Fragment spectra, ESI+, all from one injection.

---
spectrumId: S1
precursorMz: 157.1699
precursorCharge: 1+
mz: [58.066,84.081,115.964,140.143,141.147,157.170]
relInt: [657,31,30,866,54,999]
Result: Putatively 4-Amino-2,2,6,6-tetramethylpyridine (C9H20N2, [M+H]+): CC1(C)CC(N)CC(C)(C)N1. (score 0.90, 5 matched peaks). Observed at 0.2 min.

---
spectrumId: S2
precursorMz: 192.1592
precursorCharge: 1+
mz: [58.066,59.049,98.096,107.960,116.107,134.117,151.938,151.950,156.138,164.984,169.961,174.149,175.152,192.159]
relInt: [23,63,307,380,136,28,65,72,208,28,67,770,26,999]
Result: C9H22NO3+; most likely C9H21NO3 as [M+H]+. No structure assigned. Confidence 0.97. Observed at 0.3 min.
Possible structures for C9H21NO3 [M+H]+ (probability): Triisopropanolamine, CC(O)CN(CC(C)O)CC(C)O 0.41 | 1-[2-hydroxypropan-2-yl(1-hydroxypropyl)amino]propan-1-ol, CCC(O)N(C(O)CC)C(C)(C)O 0.05 | other 0.54

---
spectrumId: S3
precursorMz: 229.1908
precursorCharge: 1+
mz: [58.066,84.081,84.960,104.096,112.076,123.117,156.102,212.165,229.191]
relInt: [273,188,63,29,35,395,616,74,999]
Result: C12H25N2O2+; most likely C12H24N2O2 as [M+H]+. No structure assigned. Confidence 0.88. Observed at 0.4 min.
Possible structures for C12H24N2O2 [M+H]+ (probability): 2-methoxy-N-(2,2,6,6-tetramethylpiperidin-4-yl)acetamide, COCC(=O)NC1CC(C)(C)NC(C)(C)C1 0.11 | 3-hydroxy-N-(2,2,6,6-tetramethylpiperidin-4-yl)propanamide, CC1(C)CC(NC(=O)CCO)CC(C)(C)N1 0.10 | other 0.79

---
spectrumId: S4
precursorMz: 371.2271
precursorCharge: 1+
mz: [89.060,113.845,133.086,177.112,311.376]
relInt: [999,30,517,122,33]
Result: [M+H]+ of C16H34O9: Octaethylene glycol, OCCOCCOCCOCCOCCOCCOCCOCCO. Likely class: Organooxygen compounds. Confidence 0.92. Observed at 2.5 min.
Possible structures for C16H34O9 [M+H]+ (probability): Octaethylene glycol, OCCOCCOCCOCCOCCOCCOCCOCCO 0.92 | other 0.08

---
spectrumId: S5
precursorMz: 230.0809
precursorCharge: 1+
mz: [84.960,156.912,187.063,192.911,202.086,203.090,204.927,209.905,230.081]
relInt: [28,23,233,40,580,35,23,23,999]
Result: Composition C13H12NO3+; not identified further. Confidence 0.98. Observed at 3.1 min.
Possible structures for C13H11NO3 [M+H]+ (probability): CC1=CC(=O)c2c(C=O)c3n(c2C1=O)CCC3 0.09 | 5-(3-methoxyphenoxy)pyridine-3-carbaldehyde, COc1cccc(Oc2cncc(C=O)c2)c1 0.03 | other 0.88

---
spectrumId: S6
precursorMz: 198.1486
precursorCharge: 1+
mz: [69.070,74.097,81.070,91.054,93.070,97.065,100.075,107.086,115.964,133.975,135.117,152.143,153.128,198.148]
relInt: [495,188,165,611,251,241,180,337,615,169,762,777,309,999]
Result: Composition C11H20NO2+; not identified further. Confidence 1.00. Observed at 3.5 min.
Possible structures (probability): azacyclododecane-2,12-dione, O=C1CCCCCCCCCC(=O)N1 as [M+H]+ 0.09 | 11-amino-11-oxoundecanoic acid, NC(=O)CCCCCCCCCC(=O)O as [M+H-H2O]+ (in silico) 0.03 | other 0.88

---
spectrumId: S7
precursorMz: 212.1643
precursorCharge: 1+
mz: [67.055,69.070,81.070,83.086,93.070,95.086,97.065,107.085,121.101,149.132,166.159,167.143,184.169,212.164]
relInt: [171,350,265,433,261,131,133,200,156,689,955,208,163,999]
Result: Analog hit: Dodecanedioic acid | O=C(O)CCCCCCCCCCC(=O)O | [M+H-H2O]+ | delta -0.9840 | +HN -O. Ion formula C12H22NO2+. The formula is firmer than the structure. Observed at 3.9 min.

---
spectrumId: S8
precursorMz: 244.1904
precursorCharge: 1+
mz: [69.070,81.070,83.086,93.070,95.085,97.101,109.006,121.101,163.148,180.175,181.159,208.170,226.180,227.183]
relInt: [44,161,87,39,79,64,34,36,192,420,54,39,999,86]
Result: C13H26NO3+; most likely C13H25NO3 as [M+H]+. No structure assigned. Likely class: Fatty Acyls. Confidence 0.96. Observed at 4.3 min.
Possible structures for C13H25NO3 [M+H]+ (probability): 13-amino-13-oxotridecanoic acid, NC(=O)CCCCCCCCCCCC(=O)O (in silico) 0.21 | other 0.79

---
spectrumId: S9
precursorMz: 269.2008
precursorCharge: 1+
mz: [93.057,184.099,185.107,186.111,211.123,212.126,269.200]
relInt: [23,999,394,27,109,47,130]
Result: [M+H]+, C18H24N2, N(c1ccccc1)c1ccc(NC(C)CC(C)C)cc1, 6PPD [level 2] Ambiguous: N-(4-Methylpentan-2-yl)-N-phenylbenzene-1,4-diamine (CC(C)CC(C)N(c1ccccc1)c1ccc(N)cc1) fits too. Observed at 4.5 min.

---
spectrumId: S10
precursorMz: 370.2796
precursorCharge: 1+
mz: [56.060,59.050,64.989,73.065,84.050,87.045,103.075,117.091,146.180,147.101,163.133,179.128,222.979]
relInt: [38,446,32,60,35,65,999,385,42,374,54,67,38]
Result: C17H40NO7+; most likely C17H36O7 as [M+NH4]+. No structure assigned. Likely class: Organooxygen compounds. Confidence 0.92. Observed at 4.6 min.
Possible structures for C17H36O7 [M+NH4]+ (probability): CC(O)COC(C)COC(C)COC(C)COC(C)COCCO (in silico) 0.10 | CC(CO)OCC(C)OCC(C)OCC(C)OCC(C)OCCO (in silico) 0.03 | other 0.87

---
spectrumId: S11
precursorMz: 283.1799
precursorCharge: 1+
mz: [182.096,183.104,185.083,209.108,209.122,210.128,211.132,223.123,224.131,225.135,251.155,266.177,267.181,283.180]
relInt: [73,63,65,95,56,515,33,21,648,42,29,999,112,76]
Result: C18H23N2O+; most likely C18H22N2O as [M+H]+. No structure assigned. Confidence 0.92. Observed at 4.7 min.
Possible structures for C18H22N2O [M+H]+ (probability): C=C1c2[nH]c3ccccc3c2C2C(CC)C1CC[N+]2(C)[O-] 0.14 | other 0.86

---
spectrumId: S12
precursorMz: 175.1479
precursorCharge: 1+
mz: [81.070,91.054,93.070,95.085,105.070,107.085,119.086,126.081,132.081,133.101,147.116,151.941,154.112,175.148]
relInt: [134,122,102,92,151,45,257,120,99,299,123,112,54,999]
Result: Composition C13H19+; not identified further. Confidence 1.00. Observed at 4.7 min.
Possible structures for C13H20O [M+H-H2O]+ (probability): 2,5,5-trimethyl-1,3,6,7-tetrahydronaphthalen-2-ol, CC1(O)CC=C2C(=CCCC2(C)C)C1 0.12 | CC1=CC2=CC(O)CC(C)(C)C2CC1 (in silico) 0.03 | other 0.85

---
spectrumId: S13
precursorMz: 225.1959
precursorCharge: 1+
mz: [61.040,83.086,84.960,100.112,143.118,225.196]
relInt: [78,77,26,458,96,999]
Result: [M+H]+ of C13H24N2O: Dicyclohexylurea, O=C(NC1CCCCC1)NC1CCCCC1. Likely class: Organic carbonic acids and derivatives. Confidence 0.98. Observed at 4.8 min.
Possible structures for C13H24N2O [M+H]+ (probability): Dicyclohexylurea, O=C(NC1CCCCC1)NC1CCCCC1 0.98 | other 0.02

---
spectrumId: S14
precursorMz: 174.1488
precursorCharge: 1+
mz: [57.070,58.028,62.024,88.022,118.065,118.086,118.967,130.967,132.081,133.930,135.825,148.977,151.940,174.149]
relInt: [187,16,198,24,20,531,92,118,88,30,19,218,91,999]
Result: C9H20NO2+; most likely C9H19NO2 as [M+H]+. No structure assigned. Likely class: Carboxylic acids and derivatives. Confidence 0.96. Observed at 4.9 min.

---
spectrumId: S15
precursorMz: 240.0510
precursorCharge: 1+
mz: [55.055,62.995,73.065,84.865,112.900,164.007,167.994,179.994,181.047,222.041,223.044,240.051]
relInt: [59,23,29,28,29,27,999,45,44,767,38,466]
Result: C11H14NOS2+; most likely C11H13NOS2 as [M+H]+. No structure assigned. Likely class: Benzothiazoles. Confidence 0.99. Observed at 5.0 min.
Possible structures for C11H13NOS2 [M+H]+ (probability): 3-(1,3-benzothiazol-2-ylsulfanyl)butan-2-ol, CC(O)C(C)Sc1nc2ccccc2s1 0.23 | 1-(1,3-benzothiazol-2-ylsulfanyl)butan-2-ol, CCC(O)CSc1nc2ccccc2s1 0.16 | 4-(1,3-benzothiazol-2-ylsulfanyl)butan-2-ol, CC(O)CCSc1nc2ccccc2s1 0.05 | other 0.56

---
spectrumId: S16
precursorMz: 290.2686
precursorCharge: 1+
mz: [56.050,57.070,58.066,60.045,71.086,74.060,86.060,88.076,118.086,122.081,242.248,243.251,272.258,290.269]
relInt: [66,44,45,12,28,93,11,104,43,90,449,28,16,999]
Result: Composition C16H36NO3+; not identified further. Likely class: Organonitrogen compounds. Confidence 0.99. Observed at 5.0 min.

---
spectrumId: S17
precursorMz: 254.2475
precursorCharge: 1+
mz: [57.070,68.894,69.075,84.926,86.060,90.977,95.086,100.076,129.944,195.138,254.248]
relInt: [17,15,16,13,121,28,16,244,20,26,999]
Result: Composition C16H32NO+; not identified further. Confidence 0.99. Observed at 5.1 min.

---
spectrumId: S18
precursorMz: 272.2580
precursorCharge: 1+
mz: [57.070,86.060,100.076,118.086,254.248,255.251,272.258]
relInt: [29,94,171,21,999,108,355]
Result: C16H34NO2+; most likely C16H33NO2 as [M+H]+. No structure assigned. Confidence 0.81. Observed at 5.1 min.
Possible structures for C16H33NO2 [M+H]+ (probability): CCCCCCCCCCCCN1CCOC(O)C1 (in silico) 0.11 | other 0.89

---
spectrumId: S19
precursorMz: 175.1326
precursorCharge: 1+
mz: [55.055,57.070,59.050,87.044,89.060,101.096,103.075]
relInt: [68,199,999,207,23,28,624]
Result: Composition C9H19O3+; not identified further. Confidence 1.00. Observed at 5.7 min.

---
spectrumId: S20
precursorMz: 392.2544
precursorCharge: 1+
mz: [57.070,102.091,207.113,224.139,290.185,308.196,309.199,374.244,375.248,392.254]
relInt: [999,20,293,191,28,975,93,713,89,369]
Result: C21H34N3O4+; most likely C21H33N3O4 as [M+H]+. No structure assigned. Confidence 0.75. Observed at 5.9 min.
Possible structures for C21H33N3O4 [M+H]+ (probability): CC(C)(C)C(=O)Nc1cc(NC(=O)C(C)(C)C)c(O)c(NC(=O)C(C)(C)C)c1 (in silico) 0.19 | other 0.81

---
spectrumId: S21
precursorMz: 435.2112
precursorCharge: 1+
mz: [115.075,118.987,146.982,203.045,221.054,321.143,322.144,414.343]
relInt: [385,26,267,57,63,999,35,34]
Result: C18H37NaO8P+; most likely C18H37O8P as [M+Na]+. No structure assigned. Likely class: Organic phosphoric acids and derivatives. Confidence 0.98. Observed at 6.2 min.
Possible structures for C18H37O8P [M+Na]+ (probability): bis(2-butoxyethyl) 2-(4-oxobutoxy)ethyl phosphate, CCCCOCCOP(=O)(OCCOCCCC)OCCOCCCC=O 0.11 | CCCCOCCOP(=O)(OCCOCCCC)OCCOC(=O)CCC (in silico) 0.08 | CCCCOCCOP(=O)(OCCOCCCC)OCCOC(=O)C(C)C (in silico) 0.03 | other 0.78

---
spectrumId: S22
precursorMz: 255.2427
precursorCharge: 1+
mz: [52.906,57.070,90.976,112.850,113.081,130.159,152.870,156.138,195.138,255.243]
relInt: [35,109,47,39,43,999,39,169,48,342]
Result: C15H31N2O+; most likely C15H30N2O as [M+H]+. No structure assigned. Likely class: Organic carbonic acids and derivatives. Confidence 0.96. Observed at 6.3 min.
Possible structures for C15H30N2O [M+H]+ (probability): 1,1-dibutyl-3-cyclohexylurea, CCCCN(CCCC)C(=O)NC1CCCCC1 0.32 | 3-cyclohexyl-1,1-bis(2-methylpropyl)urea, CC(C)CN(CC(C)C)C(=O)NC1CCCCC1 0.17 | other 0.51

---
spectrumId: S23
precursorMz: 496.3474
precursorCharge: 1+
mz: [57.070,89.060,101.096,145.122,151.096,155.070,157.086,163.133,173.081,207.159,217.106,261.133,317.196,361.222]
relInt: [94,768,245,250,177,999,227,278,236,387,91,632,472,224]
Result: C24H50NO9+; most likely C24H46O9 as [M+NH4]+. No structure assigned. Confidence 1.00. Observed at 6.4 min.
Possible structures for C24H46O9 [M+NH4]+ (probability): CCCCOCCOCCOCCOC(=O)CCCCC(=O)OCCOCCOCCCC (in silico) 0.22 | other 0.78

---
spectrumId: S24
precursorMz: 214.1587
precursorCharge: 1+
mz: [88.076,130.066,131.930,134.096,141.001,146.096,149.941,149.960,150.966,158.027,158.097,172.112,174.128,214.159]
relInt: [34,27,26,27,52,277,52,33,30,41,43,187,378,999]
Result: Composition C15H20N+; not identified further. Confidence 0.97. Observed at 6.4 min.

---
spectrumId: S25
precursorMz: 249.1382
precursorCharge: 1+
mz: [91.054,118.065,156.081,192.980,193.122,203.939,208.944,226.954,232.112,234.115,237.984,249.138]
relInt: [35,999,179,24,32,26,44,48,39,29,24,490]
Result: Composition C17H17N2+; not identified further. Confidence 0.95. Observed at 6.4 min.

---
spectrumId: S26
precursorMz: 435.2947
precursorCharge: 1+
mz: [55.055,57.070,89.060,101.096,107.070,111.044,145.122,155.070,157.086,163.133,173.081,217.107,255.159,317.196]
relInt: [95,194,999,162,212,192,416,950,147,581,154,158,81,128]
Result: [M+H]+ of Bis[2-(2-butoxyethoxy)ethyl] hexandioate (C22H42O8); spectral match. CCCCOCCOCCOC(=O)CCCCC(=O)OCCOCCOCCCC. Observed at 6.4 min.

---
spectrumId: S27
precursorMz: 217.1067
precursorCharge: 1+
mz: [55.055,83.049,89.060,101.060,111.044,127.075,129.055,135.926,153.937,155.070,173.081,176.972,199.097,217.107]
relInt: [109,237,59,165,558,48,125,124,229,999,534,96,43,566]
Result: Composition C10H17O5+; not identified further. Confidence 0.99. Observed at 6.4 min.

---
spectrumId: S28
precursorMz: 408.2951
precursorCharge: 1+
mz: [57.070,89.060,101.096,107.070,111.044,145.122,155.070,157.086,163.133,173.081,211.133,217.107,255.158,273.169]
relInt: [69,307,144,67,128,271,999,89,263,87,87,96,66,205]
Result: C20H42NO7+; most likely C20H38O7 as [M+NH4]+. No structure assigned. Confidence 0.99. Observed at 6.5 min.
Possible structures for C20H38O7 [M+NH4]+ (probability): CCCCOCCOCCOC(=O)CCCCC(=O)OCCOCCCC (in silico) 0.20 | other 0.80

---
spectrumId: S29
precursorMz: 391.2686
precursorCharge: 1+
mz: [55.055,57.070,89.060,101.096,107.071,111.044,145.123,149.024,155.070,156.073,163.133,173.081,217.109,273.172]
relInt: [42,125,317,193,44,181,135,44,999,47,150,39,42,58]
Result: C20H39O7+; most likely C20H38O7 as [M+H]+. No structure assigned. Confidence 0.97. Observed at 6.5 min.
Possible structures for C20H38O7 [M+H]+ (probability): CCCCOCCOCCOC(=O)CCCCC(=O)OCCOCCCC (in silico) 0.18 | other 0.82

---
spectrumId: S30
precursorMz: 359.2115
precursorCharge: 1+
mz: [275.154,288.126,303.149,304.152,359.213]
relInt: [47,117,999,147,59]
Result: Composition C24H27N2O+; not identified further. Confidence 0.99. Observed at 6.8 min.

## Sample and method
Instrument: Q Exactive
Run type: blank
Data set: ONR Primary - Rat - fecal
Tags: ONR, Stool, metabolomics, sleep, GNPS
Repository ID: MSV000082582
